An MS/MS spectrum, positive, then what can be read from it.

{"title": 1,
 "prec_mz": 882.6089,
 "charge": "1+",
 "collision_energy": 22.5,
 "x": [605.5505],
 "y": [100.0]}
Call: Lipid: PI 36:1 (C45H85O13P, [M+NH4]+). Elutes at 8.8 min.
Annotated peaks: 605.5505 C39H73O4+

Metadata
Species: Homo sapiens
MS platform: Thermo Q Exactive Orbitrap
This injection: time: 24 h; treatment: untreated control; material: HepG2 cells; strain: HepG2; method: Reversed phase; Acquity CSH C18 (100 x 2.1mm, 1.7um); variable: Control
Dataset: Monophasic lipidomics extraction in cancer cell line
